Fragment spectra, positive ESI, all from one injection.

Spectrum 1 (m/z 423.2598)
116.0661:5 126.0592:7 152.0363:5 167.1262:6 167.1557:6[C10H19N2+] 183.1498:31[C10H19N2O+] 192.0673:4 195.1133:8[C10H15N2O2+] 211.1451:16[C11H19N2O2+] 213.1232:100[C10H17N2O3+] 214.1250:16 215.1419:7 221.0773:5 245.1225:5 245.1523:6 282.0570:5 310.1786:22 311.1738:12 331.1920:6 338.2141:4 396.9431:5 400.2545:6
Assignment: C21H35N4O5+; most likely C21H34N4O5 as [M+H]+. No structure assigned. Class: Polypeptides. Estimated probability 0.96. Eluted at 132 s.
Chance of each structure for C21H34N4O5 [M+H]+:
CC(C)CC(N)C(=O)N1CCCC1C(=O)N1CCCC1C(=O)N1CCCC1C(=O)O (in silico) (0.10)
CCC(C)C(N)C(=O)N1CCCC1C(=O)N1CCCC1C(=O)N1CCCC1C(=O)O (in silico) (0.09)
not listed (0.81)

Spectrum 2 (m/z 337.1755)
105.0713:19 111.0978:6 132.0824:41 133.0878:10 144.1021:10[C7H14NO2+] 152.1180:8 165.0179:19[C8H5O4+] 166.0484:12 173.0705:6[C10H9N2O+] 177.0399:7 178.0489:60 178.0861:100[C10H12NO2+] 179.0900:8 192.0662:83[C10H10NO3+] 193.0637:14 203.1075:6[C13H15O2+] 213.1267:9[C15H17O+] 222.0368:6 232.0992:9 241.0828:7[C10H13N2O5+ (C7H12 lost)] 278.0988:6 290.1283:7
Assignment: C17H25N2O5+; most likely C17H24N2O5 as [M+H]+. No structure assigned. Estimated probability 0.92. Eluted at 172 s.
Chance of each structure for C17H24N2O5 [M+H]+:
CC(C)CC(NC(=O)C(Cc1ccccc1)NCC(=O)O)C(=O)O (0.34)
not listed (0.66)

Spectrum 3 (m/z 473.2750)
116.0730:13 120.0831:24 213.1244:100[C10H17N2O3+] 214.1257:12 233.1618:7[C9H21N4O3+]
Assignment: Composition C25H37N4O5+; not identified further. Estimated probability 0.98. Eluted at 181 s.

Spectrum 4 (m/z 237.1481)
107.0132:11 109.1034:8 119.0887:8 121.0270:8 121.1042:7 125.0249:43 131.0895:6 135.0431:9 135.0834:24 139.0403:100[C7H7O3+ (C7H14 lost)] 140.0432:8 144.0888:6 145.1045:11 149.1341:18 153.0555:56[C8H9O3+ (C6H12 lost)] 167.0718:6[C9H11O3+ (C5H10 lost)] 174.1399:8 177.0934:12 219.0640:18 219.1382:7[C14H19O2+ (H2O lost)] 220.0677:8 220.1437:8
Assignment: C14H21O3+; most likely C14H20O3 as [M+H]+. No structure assigned. Estimated probability 0.90. Eluted at 232 s.
Chance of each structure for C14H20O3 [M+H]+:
3-[(E)-dec-1-enyl]furan-2,5-dione, CCCCCCCCC=CC1=CC(=O)OC1=O (0.18)
3-(8-methylnon-1-enyl)furan-2,5-dione, CC(C)CCCCCC=CC1=CC(=O)OC1=O (0.04)
not listed (0.78)

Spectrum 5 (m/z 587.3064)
116.0725:5 178.0500:6[C9H8NO3+] 213.1245:100[C10H17N2O3+] 214.1274:13 234.1133:75[C13H16NO3+] 235.1153:11 262.1072:30[C14H16NO4+] 263.1097:5
Assignment: Composition C30H43N4O8+; not identified further. This ion alone may not settle the call. Estimated probability 0.95. Eluted at 239 s.

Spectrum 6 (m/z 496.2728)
108.0119:7[C2H6NO2S+] 126.0230:100[C2H8NO3S+] 128.0213:4 159.1180:13[C12H15+] 171.1167:4[C13H15+] 173.1347:5 211.1486:5[C16H19+] 335.2364:9[C24H31O+] 337.2488:5 353.2481:12[C24H33O2+] 355.2599:5 496.2745:4[C26H42NO6S+ (precursor)]
Assignment: Best ion formula, uncertain: C26H42NO6S+. Estimated probability 0.83. Eluted at 255 s.

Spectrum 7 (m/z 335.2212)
95.0891:25 105.0726:22 119.0877:41 135.1175:29[C10H15+] 145.1031:47 147.1183:65 157.1004:30 159.1169:45[C12H15+] 161.1330:65[C12H17+] 171.1181:49[C13H15+] 172.1219:21 173.1320:100[C13H17+] 183.1181:29[C14H15+] 187.1474:29 197.1311:36 211.1477:50 243.2153:22 253.1956:73[C19H25+ (CH6O4 lost)] 271.2050:90[C19H27O+ (CH2O2 + H2O lost)] 272.2087:23 289.2161:46[C19H29O2+ (CH2O2 lost)] 299.2002:51[C20H27O2+ (2 H2O lost)]
Assignment: Composition C20H31O4+; not identified further. Estimated probability 1.00. Eluted at 271 s.

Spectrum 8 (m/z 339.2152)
105.0708:24[C8H9+] 121.1035:36 123.1173:13[C9H15+] 133.1059:19 135.1144:14 139.1148:12 145.1030:58 147.1175:32[C11H15+] 149.1325:23[C11H17+] 159.1159:27 161.1326:13[C12H17+] 171.1191:15 173.1328:30[C13H17+] 189.1689:19 193.1222:29[C12H17O2+] 229.1961:100[C17H25+] 230.1992:16 257.1035:13 257.1912:77[C18H25O+ (CH6O4 lost)] 258.2058:13 275.2007:27[C18H27O2+ (CH2O2 + H2O lost)] 276.2080:14[C18H28O2+•]
Assignment: C19H31O5+; most likely C19H30O5 as [M+H]+. No structure assigned. Estimated probability 0.94. Eluted at 276 s.

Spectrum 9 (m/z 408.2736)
121.1023:40[C9H13+] 135.1170:42[C10H15+] 147.1175:36[C11H15+] 149.1318:71 159.1205:32 161.1319:43 163.1512:30 173.1321:31[C13H17+] 175.1482:51[C13H19+] 186.1127:35[C9H16NO3+] 191.1112:26 191.1431:78[C13H19O+] 203.1453:27 214.1445:54[C11H20NO3+] 217.1588:28[C15H21O+] 228.1595:41[C12H22NO3+] 255.2110:36[C19H27+] 273.2217:89[C19H29O+] 274.2263:27 280.1914:38[C16H26NO3+] 301.2157:37[C20H29O2+] 362.2683:100[C22H36NO3+ (CH2O2 lost)]
Assignment: C23H38NO5+; most likely C23H37NO5 as [M+H]+. No structure assigned. Estimated probability 0.97. Eluted at 302 s.
Chance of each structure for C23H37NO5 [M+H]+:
C=C1CCC2C(C)(C(=O)O)CCCC2(C)C1CCC(C)CC(=O)NC(C)C(=O)O (in silico) (0.09)
C=C1CCC2C(C)(C(=O)NC(C)C(=O)O)CCCC2(C)C1CCC(C)CC(=O)O (in silico) (0.03)
not listed (0.88)

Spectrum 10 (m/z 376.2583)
126.0560:2[C6H8NO2+] 208.1447:5[C11H18N3O+] 209.1290:23[C11H17N2O2+] 210.1288:3 218.1286:9[C12H16N3O+] 219.1121:3[C12H15N2O2+] 275.1741:10 292.2012:29[C16H26N3O2+ (C5H8O lost)] 293.1865:19[C16H25N2O3+ (C5H9N lost)] 294.1893:3 302.1858:37[C17H24N3O2+ (C4H10O lost)] 303.1875:7 358.2458:4 376.2586:100[C21H34N3O3+ (precursor)]
Assignment: Composition C21H34N3O3+; not identified further. Estimated probability 0.94. Eluted at 313 s.

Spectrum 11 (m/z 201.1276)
105.0700:18[C8H9+ (C6H8O lost)] 107.0510:22 115.0559:17 117.0715:22 121.0290:29 130.0808:8 131.0499:24[C9H7O+ (C5H10 lost)] 132.0594:8 133.0674:56 144.0580:59[C10H8O+•] 144.0946:7 145.0649:100[C10H9O+ (C4H8 lost)] 145.1045:12 149.0586:11 155.0598:18 157.0661:12[C11H9O+ (C3H8 lost)] 158.0751:57 159.0746:18 173.0967:75[C12H13O+ (C2H4 lost)] 174.0981:19 179.0997:8 201.1266:33[C14H17O+ (precursor)]
Assignment: Composition C14H17O+; not identified further. Estimated probability 0.94. Eluted at 321 s.

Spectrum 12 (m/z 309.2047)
105.0701:16[C8H9+] 107.0510:14 107.0878:12 121.0647:12[C8H9O+] 123.0434:13[C7H7O2+] 133.1039:23 134.1032:12 143.0860:18[C11H11+] 145.0988:12 147.0825:12 147.1168:17[C11H15+] 161.0978:16 161.1340:14 165.0909:21[C10H13O2+] 175.1131:33[C12H15O+] 193.1228:22[C12H17O2+] 227.1828:14 245.1901:100[C17H25O+ (CH2O2 + H2O lost)] 246.1925:21 263.1998:11[C17H27O2+ (CH2O2 lost)] 291.1957:21[C18H27O3+ (H2O lost)] 292.2009:16
Assignment: Composition C18H29O4+; not identified further. Estimated probability 1.00. Eluted at 327 s.

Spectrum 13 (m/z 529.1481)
395.0943:14[C25H15O5+] 397.1038:13 413.1013:41[C25H17O6+] 414.1071:11 421.1073:14[C27H17O5+] 433.1082:14[C28H17O5+ (C2H8O4 lost)] 439.1167:23[C27H19O6+ (C3H6O3 lost)] 441.0976:19[C26H17O7+ (C4H8O2 lost)] 449.1013:23[C28H17O6+ (C2H8O3 lost)] 451.1174:21[C28H19O6+ (C2H6O3 lost)] 455.1112:11[C27H19O7+ (C3H6O2 lost)] 457.1278:91[C27H21O7+ (C3H4O2 lost)] 458.1300:25 467.1103:26 469.1306:25[C28H21O7+ (C2H4O2 lost)] 485.1221:100[C28H21O8+ (C2H4O lost)] 486.1252:25 487.1342:12 493.1301:12[C30H21O7+ (2 H2O lost)] 511.1377:49[C30H23O8+ (H2O lost)] 512.1445:14 529.1487:99[C30H25O9+ (precursor)]
Assignment: C30H25O9+; most likely C30H24O9 as [M+H]+. No structure assigned. Estimated probability 0.93. Eluted at 328 s.
Chance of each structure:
Chrysoaphin-sl-1, CC1OC(C)C2OC3=CC(=O)c4c(O)c5c6c7c8c9c(c(O)c1c2c9c3c47)C(=O)CC8(O)OC6C(C)OC5C as [M+H]+ (0.26)
xanthoaphin, CC1OC(C)C2OC3(O)CC(=O)c4c(O)c5c6c7c8c9c(c(O)c1c2c9c3c47)C(=O)CC8(O)OC6C(C)OC5C as [M+H-H2O]+ (0.12)
not listed (0.62)

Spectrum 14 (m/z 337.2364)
105.0708:20[C8H9+] 107.0866:26[C8H11+] 109.1027:21 121.1022:57[C9H13+] 135.1173:80[C10H15+] 145.1015:21[C11H13+] 147.1174:53[C11H15+] 149.1332:100[C11H17+] 159.1169:25[C12H15+] 161.1327:59[C12H17+] 163.1121:23[C11H15O+] 163.1480:26[C12H19+] 165.1287:24[C11H17O+] 175.1493:29[C13H19+] 203.1431:21[C14H19O+] 255.2098:52 273.2200:41 283.2048:33[C20H27O+ (3 H2O lost)] 291.2315:84[C19H31O2+ (CH2O2 lost)] 292.2351:24 301.2134:59 335.2177:42
Assignment: C20H33O4+; most likely C20H32O4 as [M+H]+. No structure assigned. Estimated probability 0.93. Eluted at 332 s.
Chance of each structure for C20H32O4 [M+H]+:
Dihydroagathic acid, C=C1CCC2C(C)(C(=O)O)CCCC2(C)C1CCC(C)CC(=O)O (0.23)
not listed (0.77)

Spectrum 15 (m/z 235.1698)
163.0757:7[C10H11O2+ (C5H12 lost)] 179.1063:100[C11H15O2+ (*c1cc(C=O)cc(C(C)(C)C)c1O)] 180.1114:15 219.1389:8[C14H19O2+ (CH4 lost)] 235.1691:89[C15H23O2+ (precursor)]
Assignment: Best structure, with high confidence: 3,5-Ditert-butyl-4-hydroxybenzaldehyde, CC(C)(C)c1cc(C=O)cc(C(C)(C)C)c1O (C15H22O2, [M+H]+). Estimated probability 0.90. Eluted at 363 s.
Chance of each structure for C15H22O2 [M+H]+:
3,5-Ditert-butyl-4-hydroxybenzaldehyde, CC(C)(C)c1cc(C=O)cc(C(C)(C)C)c1O (0.90)
3,5-Di-tert-butylsalicylaldehyde, CC(C)(C)c1cc(C=O)c(O)c(C(C)(C)C)c1 (0.05)
not listed (0.05)

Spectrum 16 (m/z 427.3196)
119.0861:29[C9H11+] 145.1039:36 147.1139:23 157.1020:19[C12H13+] 173.0963:68[C12H13O+] 183.1152:25 185.1337:24[C14H17+] 189.1280:18[C13H17O+] 191.1061:52[C12H15O2+] 195.1187:26 197.1328:30[C15H17+] 199.1489:20[C15H19+] 223.1493:22[C17H19+] 237.1626:22 239.1762:24 257.1918:20[C18H25O+] 265.1579:17 267.1758:100[C19H23O+] 268.1797:19 283.1676:17 391.2973:24 409.3086:26
Assignment: Composition C28H43O3+; not identified further. Estimated probability 0.99. Eluted at 426 s.

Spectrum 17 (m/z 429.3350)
121.1038:11 131.0854:12[C10H11+] 145.1013:29[C11H13+] 147.1175:19[C11H15+] 171.1159:16 173.0962:57[C12H13O+] 174.0970:15 175.1142:15 187.1482:12[C14H19+] 189.0909:14[C12H13O2+] 191.1074:100[C12H15O2+] 199.1482:16[C15H19+] 201.1644:12[C15H21+] 211.1520:13 225.1617:15 241.1943:19[C18H25+] 269.1880:19 285.1893:11 287.1944:14 365.2862:17[C26H37O+ (C2H8O2 lost)] 393.3188:14 411.3246:21[C28H43O2+ (H2O lost)]
Assignment: Composition C28H45O3+; not identified further. Estimated probability 1.00. Eluted at 447 s.

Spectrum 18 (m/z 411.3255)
145.1026:11 158.0732:4 173.0964:85[C12H13O+] 174.1010:14 175.1126:27[C12H15O+] 191.1068:100[C12H15O2+] 192.1092:11 199.1097:4 215.1452:7 231.1393:5[C15H19O2+] 241.1594:4[C17H21O+] 393.3169:9[C28H41O+ (H2O lost)] 394.3156:6 411.3234:6[C28H43O2+ (precursor)]
Assignment: Composition C28H43O2+; not identified further. Estimated probability 1.00. Eluted at 466 s.

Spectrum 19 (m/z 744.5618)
105.0705:12[C8H9+] 121.1044:12 145.1003:12 155.1428:19[C10H19O+] 184.0733:20[C9H12O4+•] 245.2287:23 247.2398:19 257.2245:45 272.2588:98[C16H34NO2+] 273.2596:13 274.2514:44 275.2390:75[C19H31O+] 276.2469:12[C19H32O+•] 280.2585:19 292.2629:100[C19H34NO+] 293.2616:24 310.2756:23[C19H36NO2+] 382.3255:12[C27H42O+•] 528.4780:14 546.4893:32[C35H64NO3+] 564.5054:21 603.5316:14
Assignment: Lipid HexCer 35:2;O4 (C41H77NO10, [M+H]+); chains and positions are not fixed. Estimated probability 0.90. Eluted at 473 s.

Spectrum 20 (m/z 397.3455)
131.0858:15[C10H11+] 143.0870:23 145.1019:25[C11H13+] 157.1025:50[C12H13+] 159.1176:25[C12H15+] 169.1006:26 171.1171:36[C13H15+] 173.1341:28 183.1170:35[C14H15+] 185.1333:57[C14H17+] 197.1331:71[C15H17+] 199.1487:47[C15H19+] 211.1484:100[C16H19+] 212.1512:18 213.1647:43[C16H21+] 225.1631:56 227.1788:18[C17H23+] 239.1789:42[C18H23+] 253.1955:47[C19H25+] 379.3335:66 380.3379:19 397.3470:26[C28H45O+ (precursor)]
Assignment: Composition C28H45O+; not identified further. Estimated probability 1.00. Eluted at 498 s.

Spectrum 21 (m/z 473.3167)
249.0670:28[C13H14O3P+] 250.0694:5 305.1293:64[C17H22O3P+] 306.1323:11 361.1916:100[C21H30O3P+] 362.1949:21 417.2523:13
Assignment: C29H46O3P+; most likely C29H45O3P as [M+H]+. No structure assigned. Estimated probability 0.94. Eluted at 506 s.
Chance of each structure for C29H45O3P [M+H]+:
CC(C)(C)c1ccc(OP(C)(=O)Oc2ccc(C(C)(C)C)cc2C(C)(C)C)c(C(C)(C)C)c1 (0.25)
bis(2,4-ditert-butylphenyl) methyl phosphite, COP(Oc1ccc(C(C)(C)C)cc1C(C)(C)C)Oc1ccc(C(C)(C)C)cc1C(C)(C)C (0.14)
Cc1cc(C(C)(C)C)c(OP(O)Oc2ccc(C(C)(C)C)cc2C(C)(C)C)c(C(C)(C)C)c1 (0.11)
not listed (0.50)

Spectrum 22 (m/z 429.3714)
95.0878:45 105.0706:39[C8H9+] 107.0879:45 109.1032:68 121.1020:52[C9H13+] 133.1021:53[C10H13+] 145.1016:77[C11H13+] 147.1182:86[C11H15+] 151.1128:45[C10H15O+] 157.1020:66[C12H13+] 159.1182:100[C12H15+] 161.1322:66[C12H17+] 173.1334:59[C13H17+] 175.1139:50 177.1271:35[C12H17O+] 187.1488:55[C14H19+] 199.1492:56[C15H19+] 211.1467:35 213.1648:42[C16H21+] 239.1785:36 393.3516:65[C29H45+ (2 H2O lost)] 411.3607:63
Assignment: Composition C29H49O2+; not identified further. Estimated probability 1.00. Eluted at 513 s.

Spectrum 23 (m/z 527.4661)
95.0875:17 97.0663:10 97.1031:15 107.0866:18[C8H11+] 109.1027:20 121.1016:19[C9H13+] 125.0966:12[C8H13O+] 135.1174:36[C10H15+] 137.1329:12[C10H17+] 139.1159:17 149.1340:36 153.1291:17 163.1496:18[C12H19+] 167.1448:14 177.1655:17 181.1594:10[C12H21O+] 219.2112:58[C16H27+] 220.2165:17 237.2207:100[C16H29O+] 238.2236:17 255.2331:12[C16H31O2+] 473.4388:13[C32H57O2+ (3 H2O lost)]
Assignment: C32H63O5+; most likely C32H62O5 as [M+H]+. No structure assigned. Estimated probability 0.95. Eluted at 522 s.
Chance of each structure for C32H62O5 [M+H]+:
16-(16-hydroxyhexadecanoyloxy)hexadecanoic acid, O=C(O)CCCCCCCCCCCCCCCOC(=O)CCCCCCCCCCCCCCCO (0.44)
not listed (0.56)

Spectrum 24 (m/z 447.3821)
109.1033:17 131.0865:18[C10H11+] 135.1173:17[C10H15+] 145.1014:29[C11H13+] 147.1171:39[C11H15+] 149.1334:18[C11H17+] 157.1022:55[C12H13+] 159.1177:68[C12H15+] 163.1126:16[C11H15O+] 171.1182:27[C13H15+] 173.1320:34[C13H17+] 175.1137:18 185.1332:23[C14H17+] 187.1460:15 197.1361:16 199.1476:21[C15H19+] 201.1673:15 225.1632:15[C17H21+] 253.1952:18 393.3506:100[C29H45+ (3 H2O lost)] 394.3562:31 411.3619:36[C29H47O+ (2 H2O lost)]
Assignment: C29H51O3+; most likely C29H50O3 as [M+H]+. No structure assigned. Class: Steroids and steroid derivatives. Estimated probability 0.98. Eluted at 522 s.

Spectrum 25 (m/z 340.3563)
95.0857:1[C7H11+] 97.1038:2 98.0976:3[C6H12N+] 109.1043:1 111.1206:1 112.1128:1[C7H14N+] 140.1441:1[C9H18N+] 228.2316:1[C14H30NO+] 266.2867:1 280.2979:1 294.3164:1[C20H40N+ (C2H6O lost)] 308.3309:1[C21H42N+ (CH4O lost)] 322.3464:12[C22H44N+ (H2O lost)] 323.3434:3 340.3564:100[C22H46NO+ (precursor)]
Assignment: Composition C22H46NO+; not identified further. Estimated probability 0.92. Eluted at 568 s.

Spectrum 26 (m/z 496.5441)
282.3157:4[C19H40N+] 300.3268:100[C19H42NO+] 301.3303:26 494.5638:42
Assignment: Composition C33H70NO+; not identified further. Estimated probability 1.00. Eluted at 684 s.

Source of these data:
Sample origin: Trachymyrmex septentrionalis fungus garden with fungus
MS platform: maXis
Study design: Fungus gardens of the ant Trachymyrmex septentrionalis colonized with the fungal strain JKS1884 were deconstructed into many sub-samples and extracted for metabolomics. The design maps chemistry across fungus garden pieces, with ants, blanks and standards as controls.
Sample metadata: method: C18 reverse phase, ESI positive, maXis Q-TOF; strain: JKS1884; material: fungus garden; extract: dichloromethane-methanol 2:1
Project: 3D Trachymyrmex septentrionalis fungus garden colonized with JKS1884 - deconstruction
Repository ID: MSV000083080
